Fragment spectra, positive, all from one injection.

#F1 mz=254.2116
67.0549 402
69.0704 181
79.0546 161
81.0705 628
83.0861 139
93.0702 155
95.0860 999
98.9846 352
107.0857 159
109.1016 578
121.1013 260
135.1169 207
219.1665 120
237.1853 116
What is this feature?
Ion formula C15H28NO2+; adduct and structure open. Retention 8.7 min.
Fragment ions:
- 67.0549: C5H7+
- 69.0704: C5H9+
- 79.0546: C6H7+
- 81.0705: C6H9+
- 83.0861: C6H11+
- 93.0702: C7H9+
- 95.0860: C7H11+
- 107.0857: C8H11+
- 109.1016: C8H13+
- 121.1013: C9H13+
- 135.1169: C10H15+
- 237.1853: C15H25O2+ (NH3 lost)

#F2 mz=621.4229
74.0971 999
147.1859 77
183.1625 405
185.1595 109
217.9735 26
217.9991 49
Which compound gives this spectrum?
No annotation. Retention 8.6 min.

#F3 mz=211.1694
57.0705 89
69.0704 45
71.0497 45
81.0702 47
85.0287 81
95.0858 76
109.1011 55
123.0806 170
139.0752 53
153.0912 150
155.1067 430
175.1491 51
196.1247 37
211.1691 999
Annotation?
Ion formula C13H23O2+; adduct and structure open. Retention 8.7 min.
Fragment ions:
- 57.0705: C4H9+
- 69.0704: C5H9+
- 71.0497: C4H7O+
- 81.0702: C6H9+
- 85.0287: C4H5O2+
- 95.0858: C7H11+
- 109.1011: C8H13+
- 123.0806: C8H11O+ (C5H12O lost)
- 139.0752: C8H11O2+ (C5H12 lost)
- 153.0912: C9H13O2+ (C4H10 lost)
- 155.1067: C9H15O2+ (C4H8 lost)
- 175.1491: C13H19+ (2 H2O lost)
- 211.1691: C13H23O2+ (precursor)

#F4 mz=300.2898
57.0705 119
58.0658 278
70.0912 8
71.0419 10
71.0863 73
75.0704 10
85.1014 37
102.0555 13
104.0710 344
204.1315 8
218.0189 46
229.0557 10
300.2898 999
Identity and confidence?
Ion formula C18H38NO2+; adduct and structure open. Retention 9.3 min.
Fragment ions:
- 57.0705: C4H9+
- 58.0658: C3H8N+
- 71.0863: C5H11+
- 85.1014: C6H13+
- 104.0710: C4H10NO2+
- 300.2898: C18H38NO2+ (precursor)
Structure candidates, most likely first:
- laurcetium, CCCCCCCCCCCC[N+](C)(C)CC(=O)OCC as [M]+ 6%
- carboxymethyl-dimethyl-tetradecylazanium, CCCCCCCCCCCCCC[N+](C)(C)CC(=O)O as [M+H]+ 4%
- none of these 90%

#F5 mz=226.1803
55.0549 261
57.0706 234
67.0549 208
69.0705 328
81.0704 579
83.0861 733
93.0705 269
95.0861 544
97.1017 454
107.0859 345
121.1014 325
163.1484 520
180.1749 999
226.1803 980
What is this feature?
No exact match. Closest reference: FA 13:1;O2 ([M+H-H2O]+ 227.1642), shifted by -0.9840 (+HN -O). 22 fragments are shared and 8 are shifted. Ion formula C13H24NO2+. Suggests O replaced by NH (such as acid to amide). Treat the relationship as a lead only. Retention 8.4 min.
Fragment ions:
- 55.0549: C4H7+
- 57.0706: C4H9+
- 67.0549: C5H7+
- 69.0705: C5H9+
- 81.0704: C6H9+
- 83.0861: C6H11+
- 93.0705: C7H9+
- 95.0861: C7H11+
- 97.1017: C7H13+
- 107.0859: C8H11+
- 121.1014: C9H13+
- 163.1484: C12H19+ (CH5NO2 lost)
- 180.1749: C12H22N+ (CH2O2 lost)
- 226.1803: C13H24NO2+ (precursor)

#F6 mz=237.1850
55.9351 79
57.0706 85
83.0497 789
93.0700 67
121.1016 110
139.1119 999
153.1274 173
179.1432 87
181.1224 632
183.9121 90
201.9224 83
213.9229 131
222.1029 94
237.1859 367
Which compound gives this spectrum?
Ion C15H25O2+, likely [M+H]+ of C15H24O2; structure open. Retention 9.3 min.
Fragment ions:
- 57.0706: C4H9+
- 83.0497: C5H7O+
- 93.0700: C7H9+
- 121.1016: C9H13+
- 139.1119: C9H15O+ (C6H10O lost)
- 153.1274: C10H17O+ (C5H8O lost)
- 179.1432: C12H19O+ (C3H6O lost)
- 181.1224: C11H17O2+ (C4H8 lost)
- 237.1859: C15H25O2+ (precursor)

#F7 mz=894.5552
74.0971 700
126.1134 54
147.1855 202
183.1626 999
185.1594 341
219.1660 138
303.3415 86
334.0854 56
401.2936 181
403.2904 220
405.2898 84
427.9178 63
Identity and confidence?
Unassigned. Retention 8.6 min.

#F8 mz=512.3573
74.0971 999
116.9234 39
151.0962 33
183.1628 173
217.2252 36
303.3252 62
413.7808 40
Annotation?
Not annotated. Retention 8.3 min.

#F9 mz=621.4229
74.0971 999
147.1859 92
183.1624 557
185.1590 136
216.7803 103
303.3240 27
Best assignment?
Unassigned. Retention 8.7 min.

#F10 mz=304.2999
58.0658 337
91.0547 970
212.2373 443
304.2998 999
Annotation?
[M]+ of C21H38N: Benzododecinium, CCCCCCCCCCCC[N+](C)(C)Cc1ccccc1, or an isomer much like it. Retention 8.9 min.
Fragment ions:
- 58.0658: C3H8N+
- 91.0547: C7H7+
- 212.2373: C14H30N+ (C7H8 lost)
- 304.2998: C21H38N+ (precursor)
Structure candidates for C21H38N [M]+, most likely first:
- Benzododecinium, CCCCCCCCCCCC[N+](C)(C)Cc1ccccc1 97%
- none of these 3%

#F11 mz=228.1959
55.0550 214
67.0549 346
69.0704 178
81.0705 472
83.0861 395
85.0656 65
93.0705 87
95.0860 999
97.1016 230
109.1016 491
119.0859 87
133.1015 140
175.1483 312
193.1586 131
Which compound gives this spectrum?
Ion formula C13H26NO2+; adduct and structure open. Retention 8.7 min.
Fragment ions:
- 55.0550: C4H7+
- 67.0549: C5H7+
- 69.0704: C5H9+
- 81.0705: C6H9+
- 83.0861: C6H11+
- 85.0656: C5H9O+
- 93.0705: C7H9+
- 95.0860: C7H11+
- 97.1016: C7H13+
- 109.1016: C8H13+
- 119.0859: C9H11+
- 133.1015: C10H13+ (C3H13NO2 lost)
- 175.1483: C13H19+ (2 H2O + NH3 lost)
- 193.1586: C13H21O+ (H2O + NH3 lost)

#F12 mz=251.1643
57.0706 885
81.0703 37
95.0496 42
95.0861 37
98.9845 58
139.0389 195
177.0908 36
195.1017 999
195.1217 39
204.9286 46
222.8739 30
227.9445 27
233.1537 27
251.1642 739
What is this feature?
Putatively 3,5-Di-Tert-Butyl-4-Hydroxybenzoic Acid (C15H22O3, [M+H]+): CC(C)(C)c1cc(C(=O)O)cc(C(C)(C)C)c1O. Retention 9.3 min.
Fragment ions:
- 57.0706: C4H9+ from *C(C)(C)C
- 95.0496: C6H7O+
- 139.0389: C7H7O3+
- 177.0908: C11H13O2+ (C4H10O lost)
- 195.1017: C11H15O3+ from *c1cc(C(=O)O)cc(C(C)(C)C)c1O
- 233.1537: C15H21O2+ (H2O lost)
- 251.1642: C15H23O3+ (precursor)

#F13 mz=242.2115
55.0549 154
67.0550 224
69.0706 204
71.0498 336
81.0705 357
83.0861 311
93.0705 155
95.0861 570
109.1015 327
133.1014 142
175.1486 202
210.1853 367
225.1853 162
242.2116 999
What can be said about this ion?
Ion formula C14H28NO2+; adduct and structure open. Retention 8.7 min.
Fragment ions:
- 55.0549: C4H7+
- 67.0550: C5H7+
- 69.0706: C5H9+
- 71.0498: C4H7O+
- 81.0705: C6H9+
- 83.0861: C6H11+
- 93.0705: C7H9+
- 95.0861: C7H11+
- 109.1015: C8H13+
- 133.1014: C10H13+
- 175.1486: C13H19+ (CH9NO2 lost)
- 210.1853: C13H24NO+ (CH4O lost)
- 225.1853: C14H25O2+ (NH3 lost)
- 242.2116: C14H28NO2+ (precursor)

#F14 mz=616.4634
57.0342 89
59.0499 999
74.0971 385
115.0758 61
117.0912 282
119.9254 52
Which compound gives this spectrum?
Ion formula C30H66NO11+; adduct and structure open. Class: Organooxygen compounds. Retention 8.3 min.
Fragment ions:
- 57.0342: C3H5O+
- 59.0499: C3H7O+
- 115.0758: C6H11O2+
- 117.0912: C6H13O2+

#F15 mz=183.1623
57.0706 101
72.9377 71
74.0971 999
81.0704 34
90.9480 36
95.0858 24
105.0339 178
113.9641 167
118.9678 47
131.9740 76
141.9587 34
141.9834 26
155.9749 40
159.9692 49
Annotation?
No annotation. Retention 9.2 min.

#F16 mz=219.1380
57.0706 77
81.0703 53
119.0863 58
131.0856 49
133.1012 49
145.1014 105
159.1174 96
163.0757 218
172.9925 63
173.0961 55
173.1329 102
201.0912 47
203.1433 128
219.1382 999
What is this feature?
Ion formula C14H19O2+; adduct and structure open. Retention 8.1 min.
Fragment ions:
- 57.0706: C4H9+
- 81.0703: C6H9+
- 119.0863: C9H11+
- 131.0856: C10H11+ (C4H8O2 lost)
- 133.1012: C10H13+ (C4H6O2 lost)
- 145.1014: C11H13+ (C3H6O2 lost)
- 159.1174: C12H15+ (C2H4O2 lost)
- 163.0757: C10H11O2+ (C4H8 lost)
- 173.0961: C12H13O+ (C2H6O lost)
- 173.1329: C13H17+ (CH2O2 lost)
- 219.1382: C14H19O2+ (precursor)

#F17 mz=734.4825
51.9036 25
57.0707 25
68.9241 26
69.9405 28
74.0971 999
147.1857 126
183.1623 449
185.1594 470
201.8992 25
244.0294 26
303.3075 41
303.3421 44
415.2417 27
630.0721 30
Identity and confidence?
No confident match or formula. Retention 8.4 min.

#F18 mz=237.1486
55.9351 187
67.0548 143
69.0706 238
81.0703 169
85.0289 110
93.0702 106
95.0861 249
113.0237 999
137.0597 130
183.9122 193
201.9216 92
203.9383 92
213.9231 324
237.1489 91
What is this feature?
Ion formula C14H21O3+; adduct and structure open. Retention 8.7 min.
Fragment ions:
- 67.0548: C5H7+
- 69.0706: C5H9+
- 81.0703: C6H9+
- 85.0289: C4H5O2+
- 93.0702: C7H9+
- 95.0861: C7H11+
- 113.0237: C5H5O3+
- 137.0597: C8H9O2+
- 237.1489: C14H21O3+ (precursor)

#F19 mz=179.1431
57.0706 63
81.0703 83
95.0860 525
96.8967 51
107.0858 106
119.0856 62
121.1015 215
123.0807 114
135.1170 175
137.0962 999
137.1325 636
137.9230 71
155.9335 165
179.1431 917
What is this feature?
Ion formula C12H19O+; adduct and structure open. Retention 9.2 min.
Fragment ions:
- 57.0706: C4H9+
- 81.0703: C6H9+ (C6H10O lost)
- 95.0860: C7H11+ (C5H8O lost)
- 107.0858: C8H11+ (C4H8O lost)
- 119.0856: C9H11+ (C3H8O lost)
- 121.1015: C9H13+ (C3H6O lost)
- 123.0807: C8H11O+ (C4H8 lost)
- 135.1170: C10H15+ (C2H4O lost)
- 137.0962: C9H13O+ (C3H6 lost)
- 137.1325: C10H17+ (C2H2O lost)
- 179.1431: C12H19O+ (precursor)

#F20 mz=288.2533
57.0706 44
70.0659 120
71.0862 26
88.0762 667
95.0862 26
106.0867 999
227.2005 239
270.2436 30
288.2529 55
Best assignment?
C16H33NO3, seen as [M+H]+. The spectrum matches Lauryl diethanolamide, CCCCCCCCCCCC(=O)N(CCO)CCO (MSI level 2). The spectrum does not place double bonds or branches. Retention 9.2 min.
Fragment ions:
- 57.0706: C4H9+
- 70.0659: C4H8N+
- 71.0862: C5H11+
- 88.0762: C4H10NO+
- 95.0862: C7H11+
- 106.0867: C4H12NO2+
- 227.2005: C14H27O2+ (C2H7NO lost)
- 270.2436: C16H32NO2+ (H2O lost)
- 288.2529: C16H34NO3+ (precursor)

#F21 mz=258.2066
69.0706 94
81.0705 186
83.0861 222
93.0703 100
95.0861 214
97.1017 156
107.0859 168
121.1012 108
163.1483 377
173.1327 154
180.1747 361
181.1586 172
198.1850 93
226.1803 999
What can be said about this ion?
Ion C14H28NO3+, likely [M+H]+ of C14H27NO3; structure open. Retention 8.4 min.
Fragment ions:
- 69.0706: C5H9+
- 81.0705: C6H9+
- 83.0861: C6H11+
- 93.0703: C7H9+
- 95.0861: C7H11+
- 97.1017: C7H13+
- 107.0859: C8H11+
- 121.1012: C9H13+
- 163.1483: C12H19+ (C2H9NO3 lost)
- 173.1327: C13H17+ (CH11NO3 lost)
- 180.1747: C12H22N+ (C2H6O3 lost)
- 181.1586: C12H21O+ (C2H7NO2 lost)
- 198.1850: C12H24NO+ (C2H4O2 lost)
- 226.1803: C13H24NO2+ (CH4O lost)
Structure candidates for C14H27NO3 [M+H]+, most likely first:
- COC(=O)CCCCCCCCCCCC(N)=O (in silico) 9%
- 14-amino-14-oxotetradecanoic acid, NC(=O)CCCCCCCCCCCCC(=O)O (in silico) 3%
- none of these 88%

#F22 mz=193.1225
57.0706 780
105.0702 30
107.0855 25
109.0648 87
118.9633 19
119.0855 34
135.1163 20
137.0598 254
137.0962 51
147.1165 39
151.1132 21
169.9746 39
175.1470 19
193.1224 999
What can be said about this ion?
Ion C12H17O2+, likely [M+H]+ of C12H16O2; structure open. Retention 8.6 min.
Fragment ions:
- 57.0706: C4H9+
- 109.0648: C7H9O+ (C5H8O lost)
- 119.0855: C9H11+ (C3H6O2 lost)
- 137.0598: C8H9O2+ (C4H8 lost)
- 137.0962: C9H13O+ (C3H4O lost)
- 147.1165: C11H15+ (CH2O2 lost)
- 193.1224: C12H17O2+ (precursor)
Structure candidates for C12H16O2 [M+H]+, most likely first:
- 3-tert-butyl-4-methoxybenzaldehyde, COc1ccc(C=O)cc1C(C)(C)C 10%
- 5-tert-butyl-2-methoxybenzaldehyde, COc1ccc(C(C)(C)C)cc1C=O 5%
- none of these 85%

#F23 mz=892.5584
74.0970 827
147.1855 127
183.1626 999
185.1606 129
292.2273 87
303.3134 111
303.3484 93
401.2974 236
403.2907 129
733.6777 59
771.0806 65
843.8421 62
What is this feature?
Unassigned. Retention 8.3 min.

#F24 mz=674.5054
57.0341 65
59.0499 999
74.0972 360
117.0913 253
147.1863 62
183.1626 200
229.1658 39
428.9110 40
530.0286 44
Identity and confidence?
Ion formula C33H72NO12+; adduct and structure open. Retention 8.9 min.
Fragment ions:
- 57.0341: C3H5O+
- 59.0499: C3H7O+
- 117.0913: C6H13O2+

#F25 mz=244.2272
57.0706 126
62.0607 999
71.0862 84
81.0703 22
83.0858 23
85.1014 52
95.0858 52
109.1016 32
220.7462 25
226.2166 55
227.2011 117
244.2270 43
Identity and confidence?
[M+H]+ of C14H29NO2: N-lauroylethanolamine, CCCCCCCCCCCC(=O)NCCO, or an isomer much like it. Retention 9.4 min.
Fragment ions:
- 57.0706: C4H9+
- 62.0607: C2H8NO+
- 71.0862: C5H11+
- 85.1014: C6H13+
- 95.0858: C7H11+
- 226.2166: C14H28NO+ (H2O lost)
- 227.2011: C14H27O2+ (NH3 lost)
- 244.2270: C14H30NO2+ (precursor)
Structure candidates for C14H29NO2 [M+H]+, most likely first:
- N-lauroylethanolamine, CCCCCCCCCCCC(=O)NCCO 93%
- none of these 7%

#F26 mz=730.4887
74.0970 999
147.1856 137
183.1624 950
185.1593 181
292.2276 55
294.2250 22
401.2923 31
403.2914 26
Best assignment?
Unknown. Retention 8.1 min.

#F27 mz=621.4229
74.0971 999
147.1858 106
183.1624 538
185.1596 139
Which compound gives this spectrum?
Unassigned. Retention 9.0 min.

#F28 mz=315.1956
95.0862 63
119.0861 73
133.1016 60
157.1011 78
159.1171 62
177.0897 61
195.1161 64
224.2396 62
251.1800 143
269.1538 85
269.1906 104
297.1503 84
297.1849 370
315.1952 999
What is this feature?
Ion formula C20H27O3+; adduct and structure open. Retention 8.1 min.
Fragment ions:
- 95.0862: C7H11+
- 119.0861: C9H11+
- 133.1016: C10H13+
- 157.1011: C12H13+
- 159.1171: C12H15+
- 251.1800: C19H23+ (CH2O2 + H2O lost)
- 269.1538: C18H21O2+ (C2H6O lost)
- 269.1906: C19H25O+ (CH2O2 lost)
- 297.1849: C20H25O2+ (H2O lost)
- 315.1952: C20H27O3+ (precursor)

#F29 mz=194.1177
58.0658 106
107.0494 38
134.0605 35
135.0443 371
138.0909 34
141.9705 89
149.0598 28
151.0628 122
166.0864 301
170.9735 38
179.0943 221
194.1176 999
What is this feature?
Ion formula C11H16NO2+; adduct and structure open. Retention 8.8 min.
Fragment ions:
- 58.0658: C3H8N+
- 107.0494: C7H7O+ (C4H9NO lost)
- 134.0605: C8H8NO+ (C3H8O lost)
- 135.0443: C8H7O2+ (C3H9N lost)
- 138.0909: C8H12NO+ (C3H4O lost)
- 149.0598: C9H9O2+ (C2H7N lost)
- 151.0628: C8H9NO2+•
- 166.0864: C9H12NO2+ (C2H4 lost)
- 179.0943: C10H13NO2+•
- 194.1176: C11H16NO2+ (precursor)
Structure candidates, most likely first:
- Ethyl 4-(dimethylamino)benzoate, CCOC(=O)c1ccc(N(C)C)cc1 as [M+H]+ 23%
- 2-ethoxy-4-[1-hydroxy-2-(methylamino)ethyl]phenol, CCOc1cc(C(O)CNC)ccc1O as [M+H-H2O]+ 7%
- none of these 70%

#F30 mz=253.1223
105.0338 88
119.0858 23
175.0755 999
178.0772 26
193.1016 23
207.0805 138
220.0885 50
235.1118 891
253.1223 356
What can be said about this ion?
Ion C17H17O2+, likely [M+H]+ of C17H16O2; structure open. Retention 9.4 min.
Fragment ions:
- 105.0338: C7H5O+
- 175.0755: C11H11O2+ (C6H6 lost)
- 207.0805: C15H11O+ (C2H6O lost)
- 235.1118: C17H15O+ (H2O lost)
- 253.1223: C17H17O2+ (precursor)

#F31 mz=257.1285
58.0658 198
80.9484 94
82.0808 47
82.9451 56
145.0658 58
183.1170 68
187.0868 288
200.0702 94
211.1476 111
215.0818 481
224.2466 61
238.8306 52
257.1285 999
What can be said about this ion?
Ion formula C15H17N2O2+; adduct and structure open. Retention 8.2 min.
Fragment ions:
- 58.0658: C3H8N+
- 145.0658: C10H9O+
- 183.1170: C14H15+ (CH2N2O2 lost)
- 187.0868: C11H11N2O+ (C4H6O lost)
- 200.0702: C12H10NO2+ (C3H7N lost)
- 215.0818: C12H11N2O2+ (C3H6 lost)
- 257.1285: C15H17N2O2+ (precursor)

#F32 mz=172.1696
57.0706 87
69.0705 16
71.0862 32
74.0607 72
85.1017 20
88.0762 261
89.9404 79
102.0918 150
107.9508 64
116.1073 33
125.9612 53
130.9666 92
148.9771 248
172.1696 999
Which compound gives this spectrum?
Ion C10H22NO+, likely [M+H]+ of C10H21NO; structure open. Retention 8.3 min.
Fragment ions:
- 57.0706: C4H9+
- 69.0705: C5H9+
- 71.0862: C5H11+
- 74.0607: C3H8NO+ (C7H14 lost)
- 85.1017: C6H13+ (C4H9NO lost)
- 88.0762: C4H10NO+ (C6H12 lost)
- 102.0918: C5H12NO+ (C5H10 lost)
- 116.1073: C6H14NO+ (C4H8 lost)
- 172.1696: C10H22NO+ (precursor)
Structure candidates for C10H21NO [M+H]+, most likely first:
- Decanamide, CCCCCCCCCC(N)=O 48%
- none of these 52%

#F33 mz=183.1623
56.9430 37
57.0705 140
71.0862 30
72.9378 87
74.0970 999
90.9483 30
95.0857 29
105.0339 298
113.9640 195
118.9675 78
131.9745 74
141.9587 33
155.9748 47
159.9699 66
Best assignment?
No confident match or formula. Retention 9.1 min.

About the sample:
Source given for the study: environmental samples
MS platform: Q Exactive HF
Preparation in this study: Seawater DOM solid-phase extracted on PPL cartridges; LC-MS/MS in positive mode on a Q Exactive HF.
Material: seawater dissolved organic matter
Method: LC-MS/MS positive mode, Q Exactive HF
Setting: incubation experiment E1
Extract: PPL solid-phase extraction
Title: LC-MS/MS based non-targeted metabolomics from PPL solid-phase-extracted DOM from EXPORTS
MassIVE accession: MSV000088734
